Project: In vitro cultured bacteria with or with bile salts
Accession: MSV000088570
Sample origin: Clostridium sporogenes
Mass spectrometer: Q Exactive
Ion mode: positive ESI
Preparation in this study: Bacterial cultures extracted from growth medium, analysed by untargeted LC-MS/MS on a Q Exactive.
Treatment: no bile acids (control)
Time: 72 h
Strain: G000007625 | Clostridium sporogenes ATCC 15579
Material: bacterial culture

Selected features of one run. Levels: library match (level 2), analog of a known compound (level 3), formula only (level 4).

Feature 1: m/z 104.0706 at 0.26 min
58.0656   6% / 69.0338   25% [C4H5O+ loss of H2O + NH3]
86.0601   23% [C4H8NO+ loss of H2O] / 87.0440   100% [C4H7O2+ loss of NH3]
88.0473   5% / 104.0706   5% [C4H10NO2+ precursor]
Call: gamma-Aminobutyric acid, C4H9NO2, [M+H]+, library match (level 2). SMILES NCCCC(=O)O Ambiguous: 3-aminoisobutanoic acid (CC(CN)C(=O)O) fits too.

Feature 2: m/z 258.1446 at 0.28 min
70.0654   7% [C4H8N+ loss of C7H12N2O4] / 84.0444   50% [C4H6NO+ loss of C7H14N2O3]
84.0808   70% [C5H10N+ loss of C6H10N2O4] / 86.0964   16% [C5H12N+ loss of C6H8N2O4]
102.0550   7% [C4H8NO2+ loss of C7H12N2O2] / 104.1070   100% [C5H14NO+ loss of C6H6N2O3]
105.1104   6% / 125.0000   8%
129.0660   5% [C5H9N2O2+ loss of C6H11NO2] / 129.1024   86% [C6H13N2O+ loss of C5H7NO3]
130.0501   20% [C5H8NO3+ loss of C6H12N2O] / 130.0865   23% [C6H12NO2+ loss of C5H8N2O2]
130.1057   5% / 142.9482   16%
147.1129   15% [C6H15N2O2+ loss of C5H5NO2] / 148.0605   5% [C5H10NO4+ loss of C6H10N2]
155.0815   4% [C7H11N2O2+ loss of C4H9NO2] / 157.0971   6% [C7H13N2O2+ loss of C4H7NO2]
184.0735   5% / 195.1132   5% [C10H15N2O2+ loss of CH5NO2]
199.1081   6% [C9H15N2O3+ loss of C2H5NO] / 222.1236   7% [C11H16N3O2+ loss of 2 H2O]
240.1341   12% [C11H18N3O3+ loss of H2O] / 241.0817   6%
241.1183   8% [C11H17N2O4+ loss of NH3] / 258.1445   63% [C11H20N3O4+ precursor]
Call: Composition C11H20N3O4+; not identified further. Estimated probability 0.99.

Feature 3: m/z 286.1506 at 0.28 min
60.0561   3% / 70.0654   37% [C4H8N+]
72.0810   2% [C4H10N+] / 84.0445   13% [C4H6NO+]
84.0809   5% [C5H10N+] / 86.0601   2% [C4H8NO+]
110.0714   3% [C5H8N3+ loss of C6H12N2O4] / 112.0870   9% [C5H10N3+ loss of C6H10N2O4]
113.0710   2% [C5H9N2O+ loss of C6H11N3O3] / 115.0867   9% [C5H11N2O+ loss of C6H9N3O3]
116.0707   25% [C5H10NO2+ loss of C6H10N4O2] / 129.0660   3% [C5H9N2O2+ loss of C6H11N3O2]
129.1024   3% [C6H13N2O+ loss of C5H7N3O3] / 154.0612   12% [C6H8N3O2+ loss of C5H12N2O2]
158.0924   5% [C6H12N3O2+ loss of C5H8N2O2] / 175.1191   8% [C6H15N4O2+ loss of C5H5NO2]
181.0972   6% [C9H13N2O2+ loss of C2H7N3O2] / 189.0874   2% [C7H13N2O4+ loss of C4H7N3]
208.1082   3% [C10H14N3O2+ loss of CH6N2O2] / 209.0922   7% [C10H13N2O3+ loss of CH7N3O]
224.1031   3% [C10H14N3O3+ loss of CH6N2O] / 226.1185   4% [C10H16N3O3+ loss of CH4N2O]
227.1026   15% [C10H15N2O4+ loss of CH5N3] / 251.1137   4% [C11H15N4O3+ loss of H2O + NH3]
252.0977   8% / 268.1403   4% [C11H18N5O3+ loss of H2O]
269.1244   9% [C11H17N4O4+ loss of NH3] / 286.1508   100% [C11H20N5O4+ precursor]
Call: Ion C11H20N5O4+, likely [M+H]+ of C11H19N5O4; structure open. Estimated probability 0.90.
Structure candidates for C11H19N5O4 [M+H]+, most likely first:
NC(N)=NCCCC(NC(=O)C1CCC(=O)N1)C(=O)O (16%)
other (84%)

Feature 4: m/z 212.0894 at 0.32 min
70.0654   38% [C4H8N+ loss of C4H7NaO4] / 72.0810   10% [C4H10N+ loss of C4H5NaO4]
84.0445   18% [C4H6NO+ loss of C4H9NaO3] / 84.0809   55% [C5H10N+ loss of C3H5NaO4]
86.0965   15% [C5H12N+ loss of C3H3NaO4] / 87.0441   12% [C4H7O2+ loss of C4H8NNaO2]
103.0391   8% [C4H7O3+ loss of C4H8NNaO] / 110.0602   20% [C6H8NO+ loss of C2H7NaO3]
110.0714   25% / 112.1122   10%
120.0811   7% [C8H10N+ loss of H5NaO4] / 122.0714   8%
125.0712   22% / 126.0551   8% [C6H8NO2+ loss of C2H7NaO2]
129.1024   11% / 129.1388   10%
130.0866   9% [C6H12NO2+ loss of C2H3NaO2] / 138.0666   11%
140.0684   23% [C5H11NNaO2+ loss of C3H4O2] / 155.0816   12%
166.0977   7% / 168.1134   13%
171.0764   8% / 194.0793   61% [C8H13NNaO3+ loss of H2O]
195.0765   44% / 195.1132   17%
196.0803   6% / 212.0903   100% [C8H15NNaO4+ precursor]
Call: Ion C8H15NNaO4+, likely [M+Na]+ of C8H15NO4; structure open. Another ion of the same compound would help confirm this. Estimated probability 0.92.

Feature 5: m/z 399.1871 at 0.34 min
70.0654   97% [C4H8N+] / 84.0445   5% [C4H6NO+]
84.0808   17% [C5H10N+] / 86.0601   19% [C4H8NO+]
86.0964   5% [C5H12N+] / 110.0713   5% [C5H8N3+]
127.0868   19% [C6H11N2O+] / 129.1024   16% [C6H13N2O+]
130.0865   5% [C6H12NO2+] / 132.0657   22% [C5H10NO3+]
136.0760   4% [C8H10NO+] / 143.0817   14% [C6H11N2O2+]
155.0815   16% [C7H11N2O2+] / 171.0764   44% [C7H11N2O3+]
197.0923   7% [C9H13N2O3+] / 201.0873   6% [C8H13N2O4+ loss of C9H14N2O3]
229.1181   100% [C10H17N2O4+ loss of C7H10N2O3] / 230.1217   12%
268.1292   7% [C12H18N3O4+ loss of C5H9NO3] / 286.1394   8% [C12H20N3O5+ loss of C5H7NO2]
399.1867   12% [C17H27N4O7+ precursor]
Call: Ion C17H27N4O7+, likely [M+H]+ of C17H26N4O7; structure open. Estimated probability 0.97.

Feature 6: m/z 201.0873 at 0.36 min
72.0810   4% [C4H10N+ loss of C4H3NO4] / 84.0445   100% [C4H6NO+ loss of C4H7NO3]
85.0478   4% / 90.0549   94% [C3H8NO2+ loss of C5H5NO2]
155.0815   25% [C7H11N2O2+ loss of CH2O2] / 183.0767   5% [C8H11N2O3+ loss of H2O]
201.0873   12% [C8H13N2O4+ precursor]
Call: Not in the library, but it fragments like Pyroglutamylvaline (CC(C)C(NC(=O)C1CCC(=O)N1)C(=O)O) offset by -28.0313 = -C2H4. That gives C8H12N2O4 ([M+H]+). The formula is firmer than the structure.

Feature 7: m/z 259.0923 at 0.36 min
70.0654   8% [C4H8N+ loss of C6H7NO6] / 72.0810   8% [C4H10N+ loss of C6H5NO6]
75.0555   5% [C2H7N2O+ loss of C8H8O5] / 84.0445   100% [C4H6NO+ loss of C6H9NO5]
84.0808   17% [C5H10N+ loss of C5H5NO6] / 85.0478   5%
86.0965   41% [C5H12N+ loss of C5H3NO6] / 102.0550   10% [C4H8NO2+ loss of C6H7NO4]
104.1070   8% / 129.1024   15% [C6H13N2O+ loss of C4H2O5]
130.0501   45% [C5H8NO3+ loss of C5H7NO3] / 139.0868   5% [C7H11N2O+ loss of C3H4O5]
143.1181   20% [C7H15N2O+ loss of C3O5] / 147.0766   10% [C5H11N2O3+ loss of C5H4O3]
148.0606   22% [C5H10NO4+ loss of C5H5NO2] / 167.0816   4% [C8H11N2O2+ loss of C2H4O4]
175.1191   5% / 195.0769   6% [C9H11N2O3+ loss of CH2O2 + H2O]
195.1132   36% / 232.1403   5%
241.0815   16% [C10H13N2O5+ loss of H2O] / 243.1161   34%
259.0923   5% [C10H15N2O6+ precursor]
Call: Composition C10H15N2O6+; not identified further. Estimated probability 1.00.
Structure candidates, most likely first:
PyroGlu-Glu, O=C(O)CCC(NC(=O)C1CCC(=O)N1)C(=O)O as [M+H]+ (16%)
Glu-glu, NC(CCC(=O)O)C(=O)NC(CCC(=O)O)C(=O)O as [M+H-H2O]+ (5%)
other (79%)

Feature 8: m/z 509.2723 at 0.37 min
70.0654   55% [C4H8N+] / 72.0812   6% [C4H10N+]
84.0808   17% [C5H10N+] / 86.0603   5% [C4H8NO+]
86.0965   11% [C5H12N+] / 110.0717   7% [C5H8N3+]
124.0871   57% [C6H10N3+] / 127.0871   7% [C6H11N2O+]
129.1024   13% [C6H13N2O+] / 132.0659   4% [C5H10NO3+]
136.0763   4% [C8H10NO+] / 152.0569   5% [C5H6N5O+]
169.0588   6% / 170.0924   100% [C7H12N3O2+]
171.0961   6% / 175.1193   4% [C6H15N4O2+]
183.1494   23% [C10H19N2O+] / 211.1447   5% [C11H19N2O2+]
235.1194   5% [C11H15N4O2+] / 263.1135   12%
266.1111   18% / 281.1244   20% [C12H17N4O4+]
299.1348   11% [C12H19N4O5+] / 337.1483   21% [C10H21N6O7+ loss of C13H16]
509.2740   7% [C23H37N6O7+ precursor]
Call: Ion C23H37N6O7+, likely [M+H]+ of C23H36N6O7; structure open. Estimated probability 0.90.
Structure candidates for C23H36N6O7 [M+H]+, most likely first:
CCC(C)C(NC(=O)C1CCCN1)C(=O)NC(CCC(=O)O)C(=O)NC(Cc1cn(C)cn1)C(=O)O (in silico) (16%)
CC(C)CC(NC(=O)C1CCCN1)C(=O)NC(CCC(=O)O)C(=O)NC(Cc1cn(C)cn1)C(=O)O (in silico) (5%)
other (79%)

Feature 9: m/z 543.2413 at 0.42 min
70.0654   60% [C4H8N+] / 84.0808   7% [C5H10N+]
86.0600   21% [C4H8NO+] / 86.0965   8% [C5H12N+]
116.0707   4% [C5H10NO2+] / 118.0864   5% [C5H12NO2+]
127.0868   16% [C6H11N2O+] / 129.1024   11% [C6H13N2O+]
141.0662   5% [C6H9N2O2+] / 143.0817   12% [C6H11N2O2+]
155.0816   17% [C7H11N2O2+] / 159.0763   4% [C6H11N2O3+]
171.0764   20% [C7H11N2O3+] / 187.1080   100% [C8H15N2O3+]
188.1114   8% / 244.1289   13% [C10H18N3O4+]
357.1766   61% / 358.1797   10%
Call: Ion C22H35N6O10+, likely [M+H]+ of C22H34N6O10; structure open. Estimated probability 0.90.
Structure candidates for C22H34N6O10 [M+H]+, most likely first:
CC(NC(=O)C1CCCN1C(=O)CNC(=O)C1CC(O)CN1C(=O)C(CCC(=O)O)NC(=O)CN)C(=O)O (in silico) (19%)
other (81%)

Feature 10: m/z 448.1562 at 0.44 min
70.0654   12% [C4H8N+] / 72.0810   6% [C4H10N+]
84.0445   100% [C4H6NO+] / 84.0809   9% [C5H10N+]
86.0601   4% [C4H8NO+] / 86.0965   37% [C5H12N+]
102.0550   85% [C4H8NO2+] / 110.0713   4% [C5H8N3+]
129.1024   7% [C6H13N2O+] / 130.0501   32% [C5H8NO3+]
144.0657   32% [C6H10NO3+] / 148.0606   30% [C5H10NO4+]
172.0604   43% [C7H10NO4+] / 173.1286   9% [C8H17N2O2+]
191.0664   6% [C6H11N2O5+] / 195.0770   5% [C9H11N2O3+]
213.0873   6% [C9H13N2O4+] / 241.0818   41% [C10H13N2O5+]
242.0855   4% / 259.0924   73% [C10H15N2O6+ loss of C7H11NO5]
260.0957   9% / 277.1031   7% [C10H17N2O7+ loss of C7H9NO4]
Call: Ion C17H26N3O11+, likely [M+H]+ of C17H25N3O11; structure open. Estimated probability 0.98.
Structure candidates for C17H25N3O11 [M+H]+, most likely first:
CC(=O)NC(CCC(=O)O)C(=O)NC(CCC(=O)O)C(=O)NC(CCC(=O)O)C(=O)O (in silico) (20%)
other (80%)

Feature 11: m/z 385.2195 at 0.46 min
60.0560   6% / 70.0654   100% [C4H8N+]
71.0687   4% / 72.0810   24% [C4H10N+]
84.0444   10% [C4H6NO+] / 84.0808   15% [C5H10N+]
86.0601   5% / 86.0965   14% [C5H12N+]
110.0714   10% [C5H8N3+] / 112.0869   13% [C5H10N3+]
115.0868   12% [C5H11N2O+] / 116.0707   26% [C5H10NO2+]
123.0792   5% / 127.0867   16%
129.1024   16% / 132.0658   7%
155.0816   15% / 156.0769   5%
158.0924   45% [C6H12N3O2+] / 175.1191   31% [C6H15N4O2+]
183.1131   25% [C9H15N2O2+] / 229.1182   16%
385.2193   83% [C16H29N6O5+ precursor]
Call: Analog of Pyroglutamylisoleucylarginine (CCC(C)C(NC(=O)C1CCC(=O)N1)C(=O)NC(CCCN=C(N)N)C(=O)O); mass difference -14.0157, -CH2. That gives C16H28N6O5 ([M+H]+). The scaffold is a hypothesis.

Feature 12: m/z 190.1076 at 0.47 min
55.0547   12% [C4H7+ loss of C4H9NO4] / 60.0448   7% [C2H6NO+ loss of C6H10O3]
72.0811   6% [C4H10N+ loss of C4H6O4] / 81.0336   4% [C5H5O+ loss of C3H11NO3]
83.0492   4% [C5H7O+ loss of C3H9NO3] / 84.0809   36% [C5H10N+ loss of C3H6O4]
85.0649   37% [C5H9O+ loss of C3H7NO3] / 86.0601   6% [C4H8NO+ loss of C4H8O3]
90.0549   11% [C3H8NO2+ loss of C5H8O2] / 98.0965   6% [C6H12N+ loss of C2H4O4]
101.0598   30% [C5H9O2+ loss of C3H7NO2] / 102.0914   50% [C5H12NO+ loss of C3H4O3]
126.0915   48% [C7H12NO+ loss of CH2O2 + H2O] / 144.1021   100% [C7H14NO2+ loss of CH2O2]
145.1055   9% / 148.0970   17% [C6H14NO3+ loss of C2H2O]
190.1076   27% [C8H16NO4+ precursor]
Call: Composition C8H16NO4+; not identified further. Estimated probability 1.00.

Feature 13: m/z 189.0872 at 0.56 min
68.0498   6% [C4H6N+ loss of C3H7NO4] / 86.0601   100% [C4H8NO+ loss of C3H5NO3]
87.0634   4% / 101.0597   5% [C5H9O2+ loss of C2H4N2O2]
126.0915   8% / 141.0661   14% [C6H9N2O2+ loss of CH4O2]
144.1021   4% / 189.0872   31% [C7H13N2O4+ precursor]
Call: Composition C7H13N2O4+; not identified further. Likely class: Carboxylic acids and derivatives. Estimated probability 1.00.

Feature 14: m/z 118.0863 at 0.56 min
55.0547   46% [C4H7+ loss of CH5NO2] / 56.0499   33% [C3H6N+ loss of C2H6O2]
58.0655   4% [C3H8N+ loss of C2H4O2] / 59.0495   9% [C3H7O+ loss of C2H5NO]
59.0733   5% / 72.0810   9% [C4H10N+ loss of CH2O2]
82.0652   4% [C5H8N+ loss of 2 H2O] / 83.0492   13% [C5H7O+ loss of H2O + NH3]
100.0757   28% [C5H10NO+ loss of H2O] / 101.0597   100% [C5H9O2+ loss of NH3]
102.0630   6% / 118.0863   80% [C5H12NO2+ precursor]
Call: [M+H]+ of C5H11NO2. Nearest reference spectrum 5-aminopentanoate, NCCCCC(=O)O; the fit is partial, so an isomer is as likely. Alternative with the same formula: 3-Amino-2,2-dimethylpropanoic acid (CC(C)(CN)C(=O)O).

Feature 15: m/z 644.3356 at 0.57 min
60.0560   17% / 68.0498   13% [C4H6N+]
70.0654   64% [C4H8N+] / 84.0444   6% [C4H6NO+]
86.0601   100% [C4H8NO+] / 86.0965   52% [C5H12N+]
102.0550   10% [C4H8NO2+] / 112.0870   17% [C5H10N3+]
113.0709   9% [C5H9N2O+] / 115.0868   21% [C5H11N2O+]
116.0707   32% [C5H10NO2+] / 130.0978   9% [C5H12N3O+]
141.0660   6% [C6H9N2O2+] / 143.0817   38% [C6H11N2O2+]
143.1181   56% [C7H15N2O+] / 154.0611   6% [C6H8N3O2+]
158.0923   34% [C6H12N3O2+] / 159.0764   9% [C6H11N2O3+]
171.0764   67% [C7H11N2O3+] / 172.0800   6%
175.1191   82% [C6H15N4O2+] / 187.0717   7% [C7H11N2O4+]
226.1185   10% [C10H16N3O3+] / 272.1240   7% [C11H18N3O5+]
300.1188   22% [C12H18N3O6+] / 317.1451   7%
457.2036   13% [C18H29N6O8+ loss of C8H17N3O2] / 644.3362   13% [C26H46N9O10+ precursor]
Call: Ion C26H46N9O10+, likely [M+H]+ of C26H45N9O10; structure open. Estimated probability 0.96.
Structure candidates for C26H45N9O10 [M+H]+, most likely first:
CC(C)CC(NC(=O)CN)C(=O)N1CC(O)CC1C(=O)NCC(=O)NC(CCC(=O)O)C(=O)NC(CCCN=C(N)N)C(=O)O (11%)
CCC(C)C(NC(=O)CN)C(=O)N1CC(O)CC1C(=O)NCC(=O)NC(CCC(=O)O)C(=O)NC(CCCNC(=N)N)C(=O)O (in silico) (3%)
other (86%)

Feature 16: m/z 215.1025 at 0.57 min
72.0810   12% [C4H10N+ loss of C5H5NO4] / 85.0397   6% [C3H5N2O+ loss of C6H10O3]
86.0965   11% [C5H12N+ loss of C4H3NO4] / 99.0917   16% [C5H11N2+ loss of C4H4O4]
118.0863   6% [C5H12NO2+ loss of C4H3NO2] / 127.0867   100% [C6H11N2O+ loss of C3H4O3]
128.0901   7% / 155.0815   17% [C7H11N2O2+ loss of C2H4O2]
197.0924   91% [C9H13N2O3+ loss of H2O] / 198.0959   10%
Call: Ion C9H15N2O4+, likely [M+H]+ of C9H14N2O4; structure open. Likely class: Carboxylic acids and derivatives. Estimated probability 0.99.
Structure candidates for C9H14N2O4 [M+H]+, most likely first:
Cairomycin A, CC(C)C1NC(=O)C(CC(=O)O)NC1=O (10%)
other (90%)

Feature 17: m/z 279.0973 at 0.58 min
70.0654   12% [C4H8N+] / 72.0810   7% [C4H10N+]
84.0808   8% [C5H10N+ loss of C8H5NO5] / 85.0397   28% [C3H5N2O+ loss of C10H10O4]
86.0964   20% / 107.0491   53% [C7H7O+ loss of C6H8N2O4]
129.1023   7% / 136.0759   6% [C8H10NO+ loss of C5H5NO4]
144.1020   4% / 146.0602   38% [C9H8NO+ loss of C4H7NO4]
163.0865   18% [C9H11N2O+ loss of C4H4O4] / 173.0709   6% [C10H9N2O+ loss of C3H6O4]
174.0550   9% [C10H8NO2+ loss of C3H7NO3] / 191.0817   43% [C10H11N2O2+ loss of C3H4O3]
192.0855   4% / 219.0763   24% [C11H11N2O3+ loss of C2H4O2]
220.0801   4% / 261.0868   100% [C13H13N2O4+ loss of H2O]
262.0903   15% / 279.0967   8% [C13H15N2O5+ precursor]
Call: Ion C13H15N2O5+, likely [M+H]+ of C13H14N2O5; structure open. Likely class: Carboxylic acids and derivatives. Estimated probability 0.97.
Structure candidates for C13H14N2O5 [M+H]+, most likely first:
O=C(O)CC1NC(=O)C(Cc2ccc(O)cc2)NC1=O (in silico) (19%)
other (81%)

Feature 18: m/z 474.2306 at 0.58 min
60.0560   16% / 70.0654   97% [C4H8N+]
72.0810   35% [C4H10N+] / 84.0445   14% [C4H6NO+]
84.0808   30% [C5H10N+] / 86.0601   75% [C4H8NO+]
86.0965   78% [C5H12N+] / 101.0598   13% [C5H9O2+]
110.0714   13% [C5H8N3+] / 115.0868   14% [C5H11N2O+]
116.0707   24% [C5H10NO2+] / 118.0863   35% [C5H12NO2+]
129.1024   28% [C6H13N2O+] / 134.0451   18% [C4H8NO4+]
143.0816   33% [C6H11N2O2+] / 143.1182   14% [C7H15N2O+]
147.0765   14% [C5H11N2O3+] / 158.0924   26% [C6H12N3O2+]
171.0765   43% [C7H11N2O3+] / 175.1191   74% [C6H15N4O2+]
183.1493   21% [C10H19N2O+] / 185.1653   11% [C10H21N2O+]
189.0872   100% [C7H13N2O4+] / 249.0844   73%
263.0873   25% [C9H15N2O7+] / 288.1548   11% [C12H22N3O5+ loss of C6H10N4O3]
300.1186   11% [C12H18N3O6+ loss of C6H14N4O2] / 474.2302   74% [C18H32N7O8+ precursor]
Call: Ion C18H32N7O8+, likely [M+H]+ of C18H31N7O8; structure open. Estimated probability 0.91.

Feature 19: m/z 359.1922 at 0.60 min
86.0601   36% [C4H8NO+] / 86.0964   9% [C5H12N+]
143.1180   16% [C7H15N2O+] / 189.0872   100% [C7H13N2O4+ loss of C8H14N2O2]
190.0906   8%
Call: Ion C15H27N4O6+, likely [M+H]+ of C15H26N4O6; structure open. Estimated probability 1.00.
Structure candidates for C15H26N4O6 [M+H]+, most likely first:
CC(C)CC(NC(=O)CN)C(=O)N1CC(O)CC1C(=O)NCC(=O)O (in silico) (10%)
CCC(C)C(NC(=O)CN)C(=O)N1CC(O)CC1C(=O)NCC(=O)O (in silico) (4%)
other (86%)

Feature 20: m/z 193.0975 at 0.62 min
118.0652   11% [C8H8N+ loss of C2H5NO2] / 130.0654   24% [C9H8N+ loss of CH5NO2]
136.0760   100% [C8H10NO+ loss of C2H3NO] / 137.0791   9%
148.0758   94% [C9H10NO+ loss of CH3NO] / 149.0789   9%
164.0705   9% [C9H10NO2+ loss of CH3N] / 176.0707   13% [C10H10NO2+ loss of NH3]
193.0975   4% [C10H13N2O2+ precursor]
Call: Composition C10H13N2O2+; not identified further. Estimated probability 0.97.
Structure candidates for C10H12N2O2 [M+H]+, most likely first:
N-[2-(3-aminopropanoyl)phenyl]formamide, NCCC(=O)c1ccccc1NC=O (44%)
N-(2-acetylphenyl)-2-aminoacetamide, CC(=O)c1ccccc1NC(=O)CN (22%)
other (34%)

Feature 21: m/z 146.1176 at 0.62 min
55.0547   17% [C4H7+ loss of C3H9NO2] / 72.0810   12% [C4H10N+ loss of C3H6O2]
83.0856   42% [C6H11+ loss of CH5NO2] / 84.0445   8% [C4H6NO+ loss of C3H10O]
84.0808   27% [C5H10N+ loss of C2H6O2] / 100.1121   100% [C6H14N+ loss of CH2O2]
101.1154   7% / 130.0865   12% [C6H12NO2+ loss of CH4]
Call: Composition C7H16NO2+; not identified further. Estimated probability 1.00.

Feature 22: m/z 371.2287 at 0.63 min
69.0702   3% / 70.0654   7% [C4H8N+]
84.0445   12% [C4H6NO+] / 84.0808   69% [C5H10N+]
86.0965   31% [C5H12N+] / 129.0660   26%
129.1024   46% [C6H13N2O+] / 130.0865   78% [C6H12NO2+]
131.0897   3% / 147.1130   62% [C6H15N2O2+]
148.1163   4% / 169.1336   5%
197.1288   47% [C10H17N2O2+ loss of C7H14N2O3] / 198.1324   4%
371.2287   100% [C17H31N4O5+ precursor]
Call: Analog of PyroGlu-Pro-Lys (NCCCCC(NC(=O)C1CCCN1C(=O)C1CCC(=O)N1)C(=O)O); mass difference +16.0313, +CH4. That gives C17H30N4O5 ([M+H]+). The formula is firmer than the structure.
